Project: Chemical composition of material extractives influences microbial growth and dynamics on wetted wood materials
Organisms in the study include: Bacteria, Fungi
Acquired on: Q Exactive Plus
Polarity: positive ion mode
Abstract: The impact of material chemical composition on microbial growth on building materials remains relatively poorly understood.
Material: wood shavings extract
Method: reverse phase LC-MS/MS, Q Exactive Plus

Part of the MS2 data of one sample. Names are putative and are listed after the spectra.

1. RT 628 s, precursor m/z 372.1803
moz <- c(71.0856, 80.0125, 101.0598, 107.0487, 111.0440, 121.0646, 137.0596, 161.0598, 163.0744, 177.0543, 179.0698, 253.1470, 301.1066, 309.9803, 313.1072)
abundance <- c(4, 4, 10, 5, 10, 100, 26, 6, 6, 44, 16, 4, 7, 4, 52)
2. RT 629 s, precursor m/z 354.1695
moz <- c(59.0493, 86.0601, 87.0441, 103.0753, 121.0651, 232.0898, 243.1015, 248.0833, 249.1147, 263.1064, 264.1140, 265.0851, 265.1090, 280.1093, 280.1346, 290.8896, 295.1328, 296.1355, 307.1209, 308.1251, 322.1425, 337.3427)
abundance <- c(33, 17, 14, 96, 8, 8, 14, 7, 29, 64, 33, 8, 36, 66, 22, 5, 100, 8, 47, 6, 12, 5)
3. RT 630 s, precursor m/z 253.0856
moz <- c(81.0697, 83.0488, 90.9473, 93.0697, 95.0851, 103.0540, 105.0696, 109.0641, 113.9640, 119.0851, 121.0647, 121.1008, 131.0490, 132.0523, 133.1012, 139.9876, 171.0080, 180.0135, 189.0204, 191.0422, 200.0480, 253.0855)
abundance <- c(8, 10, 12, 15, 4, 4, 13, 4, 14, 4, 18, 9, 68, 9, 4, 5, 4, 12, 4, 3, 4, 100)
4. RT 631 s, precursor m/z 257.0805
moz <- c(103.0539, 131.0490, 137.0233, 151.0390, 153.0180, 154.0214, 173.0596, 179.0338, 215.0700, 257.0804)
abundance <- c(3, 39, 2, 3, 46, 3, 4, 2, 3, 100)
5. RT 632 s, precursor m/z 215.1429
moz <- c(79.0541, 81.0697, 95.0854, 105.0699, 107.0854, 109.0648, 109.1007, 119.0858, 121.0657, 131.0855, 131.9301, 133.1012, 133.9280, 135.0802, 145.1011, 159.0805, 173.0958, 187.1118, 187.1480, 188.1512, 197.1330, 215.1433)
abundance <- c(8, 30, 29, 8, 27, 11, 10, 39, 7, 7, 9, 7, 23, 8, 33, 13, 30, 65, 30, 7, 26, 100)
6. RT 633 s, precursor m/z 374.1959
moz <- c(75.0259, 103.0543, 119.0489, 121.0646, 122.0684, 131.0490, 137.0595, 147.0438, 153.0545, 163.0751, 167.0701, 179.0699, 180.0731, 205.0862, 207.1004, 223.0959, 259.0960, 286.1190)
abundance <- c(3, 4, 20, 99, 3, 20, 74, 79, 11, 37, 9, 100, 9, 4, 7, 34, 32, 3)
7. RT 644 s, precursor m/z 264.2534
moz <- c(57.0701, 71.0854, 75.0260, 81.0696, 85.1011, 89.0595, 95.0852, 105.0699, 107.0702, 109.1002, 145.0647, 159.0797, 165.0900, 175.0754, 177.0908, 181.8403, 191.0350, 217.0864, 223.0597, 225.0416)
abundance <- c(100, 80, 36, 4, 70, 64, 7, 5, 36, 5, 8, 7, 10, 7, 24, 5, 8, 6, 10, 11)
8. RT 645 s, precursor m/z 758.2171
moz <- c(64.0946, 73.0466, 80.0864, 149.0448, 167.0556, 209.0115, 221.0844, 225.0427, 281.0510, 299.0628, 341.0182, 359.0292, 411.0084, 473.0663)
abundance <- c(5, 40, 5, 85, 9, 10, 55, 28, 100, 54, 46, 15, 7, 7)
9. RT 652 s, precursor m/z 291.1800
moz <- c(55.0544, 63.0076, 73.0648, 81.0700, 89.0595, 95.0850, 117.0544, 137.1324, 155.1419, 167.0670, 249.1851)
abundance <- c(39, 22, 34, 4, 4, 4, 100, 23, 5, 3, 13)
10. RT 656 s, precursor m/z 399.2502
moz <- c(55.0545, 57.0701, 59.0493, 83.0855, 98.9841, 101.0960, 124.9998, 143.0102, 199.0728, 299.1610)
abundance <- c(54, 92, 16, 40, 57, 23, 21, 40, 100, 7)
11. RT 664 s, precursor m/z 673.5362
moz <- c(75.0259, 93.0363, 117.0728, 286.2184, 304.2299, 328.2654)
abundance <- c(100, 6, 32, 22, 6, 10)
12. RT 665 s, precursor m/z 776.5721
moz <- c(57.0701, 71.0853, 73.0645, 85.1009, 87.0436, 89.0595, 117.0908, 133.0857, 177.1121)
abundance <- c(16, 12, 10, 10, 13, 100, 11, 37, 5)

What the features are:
1 (372.1803): Tentative composition C21H26NO5+. Confidence 0.80.
Peaks:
  71.0856 C5H11+
  101.0598 C5H9O2+
  107.0487 C7H7O+
  111.0440 C6H7O2+
  121.0646 C8H9O+
  137.0596 C8H9O2+
  161.0598 C10H9O2+
  163.0744 C10H11O2+
  177.0543 C10H9O3+
  179.0698 C10H11O3+
  301.1066 C17H17O5+ loss of C4H9N
  313.1072 C18H17O5+ loss of C3H9N
2 (354.1695): Composition C21H24NO4+; not identified further. Confidence 1.00.
Peaks:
  59.0493 C3H7O+
  86.0601 C4H8NO+
  87.0441 C4H7O2+
  103.0753 C5H11O2+
  121.0651 C8H9O+
  243.1015 C15H15O3+
  249.1147 C17H15NO+•
  263.1064 C18H15O2+ loss of C3H9NO2
  264.1140 C18H16O2+•
  265.0851 C17H13O3+ loss of C4H11NO
  265.1090 C17H15NO2+•
  280.1093 C18H16O3+•
  295.1328 C19H19O3+ loss of C2H5NO
  307.1209 C19H17NO3+•
  322.1425 C20H20NO3+ loss of CH4O
3 (253.0856): Composition C16H13O3+; not identified further. Confidence 0.95.
Peaks:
  83.0488 C5H7O+
  103.0540 C8H7+
  105.0696 C8H9+
  121.0647 C8H9O+
  131.0490 C9H7O+
  253.0855 C16H13O3+ precursor
4 (257.0805): Putatively Pinocembrin (C15H12O4, [M+H]+): Oc1cc(O)c2c(c1)OC(c1ccccc1)CC2=O.
Peaks:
  103.0539 C8H7+
  131.0490 C9H7O+
  151.0390 C8H7O3+
  153.0180 C7H5O4+
  173.0596 C11H9O2+ loss of C4H4O2
  179.0338 C9H7O4+ (*C1CC(=O)c2c(O)cc(O)cc2O1)
  215.0700 C13H11O3+ loss of C2H2O
  257.0804 C15H13O4+ precursor
5 (215.1429): Composition C15H19O+; not identified further. Confidence 1.00.
Peaks:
  79.0541 C6H7+
  81.0697 C6H9+
  95.0854 C7H11+
  105.0699 C8H9+
  107.0854 C8H11+
  109.0648 C7H9O+
  109.1007 C8H13+
  119.0858 C9H11+ loss of C6H8O
  131.0855 C10H11+ loss of C5H8O
  133.1012 C10H13+ loss of C5H6O
  135.0802 C9H11O+ loss of C6H8
  145.1011 C11H13+ loss of C4H6O
  159.0805 C11H11O+ loss of C4H8
  173.0958 C12H13O+ loss of C3H6
  187.1118 C13H15O+ loss of C2H4
  187.1480 C14H19+ loss of CO
  197.1330 C15H17+ loss of H2O
  215.1433 C15H19O+ precursor
6 (374.1959): Ion C21H28NO5+, likely [M+NH4]+ of C21H24O5; structure open. Confidence 0.99.
Peaks:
  119.0489 C8H7O+
  121.0646 C8H9O+
  131.0490 C9H7O+
  137.0595 C8H9O2+
  147.0438 C9H7O2+
  153.0545 C8H9O3+
  163.0751 C10H11O2+
  167.0701 C9H11O3+
  179.0699 C10H11O3+
  207.1004 C12H15O3+
  223.0959 C12H15O4+
  259.0960 C15H15O4+
Structure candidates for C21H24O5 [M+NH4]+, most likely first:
  COc1cccc(CCC(=O)C=CCCc2cc(O)c(O)c(OC)c2)c1 (in silico): 0.09
  Gingerenone A, COc1cc(CCC=CC(=O)CCc2ccc(O)c(OC)c2)ccc1O: 0.05
  other: 0.86
7 (264.2534): Ion C14H34NO3+, likely [M+NH4]+ of C14H30O3; structure open. Class: Organooxygen compounds.
Peaks:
  57.0701 C4H9+
  71.0854 C5H11+
  81.0696 C6H9+
  85.1011 C6H13+
  95.0852 C7H11+
  107.0702 C4H11O3+
  109.1002 C8H13+
Structure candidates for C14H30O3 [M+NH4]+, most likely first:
  2-(2-decoxyethoxy)ethanol, CCCCCCCCCCOCCOCCO: 0.13
  2-[2-(7-methylnonoxy)ethoxy]ethanol, CCC(C)CCCCCCOCCOCCO: 0.10
  2-[2-(8-methylnonoxy)ethoxy]ethanol, CC(C)CCCCCCCOCCOCCO: 0.05
  2-[2-(3-methylnonoxy)ethoxy]ethanol, CCCCCCC(C)CCOCCOCCO: 0.03
  CC(C)CCCC(C)CCOCCOCCO (in silico): 0.03
  other: 0.66
8 (758.2171): No annotation.
9 (291.1800): Ion C14H27O6+, likely [M+H]+ of C14H26O6; structure open. Confidence 0.93.
Peaks:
  55.0544 C4H7+
  63.0076 CH3O3+
  73.0648 C4H9O+
  89.0595 C4H9O2+
  95.0850 C7H11+
  117.0544 C5H9O3+
  137.1324 C10H17+
  155.1419 C10H19O+
Structure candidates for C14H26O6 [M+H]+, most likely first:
  CC(OC(=O)OC(C)(C)C)C(C)OC(=O)OC(C)(C)C: 0.08
  CC(C)COC(=O)OC(C)C(C)OC(=O)OCC(C)C: 0.04
  butan-2-yl 3-butan-2-yloxycarbonyloxybutan-2-yl carbonate, CCC(C)OC(=O)OC(C)C(C)OC(=O)OC(C)CC: 0.04
  other: 0.84
10 (399.2502): Level 2: Tri(butoxyethyl)phosphate | C18H39O7P | [M+H]+ | CCCCOCCOP(=O)(OCCOCCCC)OCCOCCCC.
Peaks:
  55.0545 C4H7+
  57.0701 C4H9+
  59.0493 C3H7O+
  83.0855 C6H11+
  98.9841 H4O4P+
  101.0960 C6H13O+
  124.9998 C2H6O4P+
  143.0102 C2H8O5P+
  199.0728 C6H16O5P+
  299.1610 C12H28O6P+
11 (673.5362): No annotation.
12 (776.5721): Ion C38H82NO14+, likely [M+NH4]+ of C38H78O14; structure open. Class: Organooxygen compounds.
Peaks:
  57.0701 C4H9+
  71.0853 C5H11+
  73.0645 C4H9O+
  85.1009 C6H13+
  87.0436 C4H7O2+
  89.0595 C4H9O2+
  117.0908 C6H13O2+
  133.0857 C6H13O3+
  177.1121 C8H17O4+
Structure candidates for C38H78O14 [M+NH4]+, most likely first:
  CCCCCCCCCCCCOCCOCCOCCOCCOCCOCCOCCOCCOCCOCCOCCOCCOCCO: 0.47
  other: 0.53
